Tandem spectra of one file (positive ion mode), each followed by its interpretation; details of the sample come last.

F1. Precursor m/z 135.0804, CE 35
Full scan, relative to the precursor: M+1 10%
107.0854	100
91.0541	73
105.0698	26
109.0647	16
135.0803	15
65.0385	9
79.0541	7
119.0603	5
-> Ion formula C9H11O+; adduct and structure open. Likely class: Benzene and substituted derivatives. Possibly formed in the source. tR 59 s.

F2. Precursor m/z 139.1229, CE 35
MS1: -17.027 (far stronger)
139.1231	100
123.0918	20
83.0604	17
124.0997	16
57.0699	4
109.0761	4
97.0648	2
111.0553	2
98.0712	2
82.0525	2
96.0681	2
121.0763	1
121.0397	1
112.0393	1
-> Main product ions: 123.0918 C7H11N2+, 83.0604 C4H7N2+, 57.0699 C4H9+. Ion formula C8H15N2+; adduct and structure open. tR 100 s.

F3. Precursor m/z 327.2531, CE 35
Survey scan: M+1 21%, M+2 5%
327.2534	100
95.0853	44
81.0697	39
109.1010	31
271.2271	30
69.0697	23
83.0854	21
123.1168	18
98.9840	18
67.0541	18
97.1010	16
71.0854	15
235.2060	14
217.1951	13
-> Ion formula C19H35O4+; adduct and structure open. tR 59 s.

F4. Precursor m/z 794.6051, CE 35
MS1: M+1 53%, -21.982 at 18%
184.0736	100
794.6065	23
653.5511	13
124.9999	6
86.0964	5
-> Fragment formulas: 653.5511 C43H73O4+, 184.0736 C5H15NO4P+, 124.9999 C2H6O4P+, 86.0964 C5H12N+. ether phosphatidylcholine; PC O-38:5; C46H84NO7P; [M+H]+. tR 64 s.

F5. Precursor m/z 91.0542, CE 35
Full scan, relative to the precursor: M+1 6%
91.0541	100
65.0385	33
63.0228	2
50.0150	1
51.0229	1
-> Assigned ions: 65.0385 C5H5+, 63.0228 C5H3+. Ion formula C7H7+; adduct and structure open. tR 59 s.

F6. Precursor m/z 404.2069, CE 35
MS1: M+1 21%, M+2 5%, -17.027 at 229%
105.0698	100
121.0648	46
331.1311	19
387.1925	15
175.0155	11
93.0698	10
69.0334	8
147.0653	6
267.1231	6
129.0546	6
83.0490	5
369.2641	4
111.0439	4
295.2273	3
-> Fragment formulas: 121.0648 C8H9O+, 105.0698 C8H9+, 93.0698 C7H9+, 69.0334 C4H5O+. Ion formula C22H30NO6+; adduct and structure open. tR 60 s.

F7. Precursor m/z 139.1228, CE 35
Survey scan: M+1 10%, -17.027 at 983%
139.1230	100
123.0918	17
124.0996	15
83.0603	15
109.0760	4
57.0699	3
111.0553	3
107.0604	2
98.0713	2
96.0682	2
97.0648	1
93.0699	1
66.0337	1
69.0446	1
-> Peaks explained: 123.0918 C7H11N2+, 109.0760 C6H9N2+, 83.0603 C4H7N2+. Ion formula C8H15N2+; adduct and structure open. tR 73 s.

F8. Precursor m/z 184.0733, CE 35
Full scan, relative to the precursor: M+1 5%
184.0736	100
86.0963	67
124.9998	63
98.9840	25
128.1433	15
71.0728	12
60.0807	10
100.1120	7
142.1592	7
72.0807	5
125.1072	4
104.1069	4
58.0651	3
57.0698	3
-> Main product ions: 124.9998 C2H6O4P+, 104.1069 C5H14NO+, 98.9840 H4O4P+, 86.0963 C5H12N+, 72.0807 C4H10N+, 60.0807 C3H10N+. Ion formula C5H15NO4P+; adduct and structure open. Possibly formed in the source. tR 64 s.

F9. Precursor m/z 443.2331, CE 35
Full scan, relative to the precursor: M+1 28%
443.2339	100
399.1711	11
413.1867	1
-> Fragment formulas: 413.1867 C26H25N2O3+, 399.1711 C25H23N2O3+. Ion formula C28H31N2O3+; adduct and structure open. tR 71 s.

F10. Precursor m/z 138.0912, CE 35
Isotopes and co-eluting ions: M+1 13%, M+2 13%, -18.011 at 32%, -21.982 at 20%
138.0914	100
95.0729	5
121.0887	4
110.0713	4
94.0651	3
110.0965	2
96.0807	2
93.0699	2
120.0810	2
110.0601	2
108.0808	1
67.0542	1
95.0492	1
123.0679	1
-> Fragments: 110.0965 C7H12N+, 96.0807 C6H10N+, 94.0651 C6H8N+. Ion formula C8H12NO+; adduct and structure open. tR 72 s.
Candidates for C8H12NO [M]+, with the chance of each: 0.26 1-hydroxy-3,4,5-trimethylpyridin-1-ium, Cc1c[n+](O)cc(C)c1C | 0.08 1-hydroxy-2,3,4-trimethylpyridin-1-ium, Cc1cc[n+](O)c(C)c1C | 0.04 1-hydroxy-2,4,5-trimethylpyridin-1-ium, Cc1cc(C)[n+](O)cc1C | 0.62 something else

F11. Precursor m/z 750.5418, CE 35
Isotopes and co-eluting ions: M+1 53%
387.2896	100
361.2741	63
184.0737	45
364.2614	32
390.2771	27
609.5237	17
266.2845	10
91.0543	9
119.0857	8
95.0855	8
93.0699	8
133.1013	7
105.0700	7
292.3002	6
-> Fragments: 387.2896 C25H39O3+, 361.2741 C23H37O3+, 184.0737 C5H15NO4P+. Ion formula C43H77NO7P+; adduct and structure open. tR 64 s.

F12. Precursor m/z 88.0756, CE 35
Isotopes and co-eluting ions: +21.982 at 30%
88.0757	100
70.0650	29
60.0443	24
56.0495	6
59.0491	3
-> Main product ions: 70.0650 C4H8N+, 60.0443 C2H6NO+, 59.0491 C3H7O+, 56.0495 C3H6N+. Likely formula C4H9NO ([M+H]+, ion C4H10NO+). tR 78 s.

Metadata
Source: Homo sapiens
Instrument: Thermo Orbitrap Fusion Lumos Tribrid
Sample metadata: material: pre-infusion CD19 CAR-T cells; method: HILIC positive mode; clinical group: leukemia; outcome: Short term responders; sample source: CAR-T cells
Title: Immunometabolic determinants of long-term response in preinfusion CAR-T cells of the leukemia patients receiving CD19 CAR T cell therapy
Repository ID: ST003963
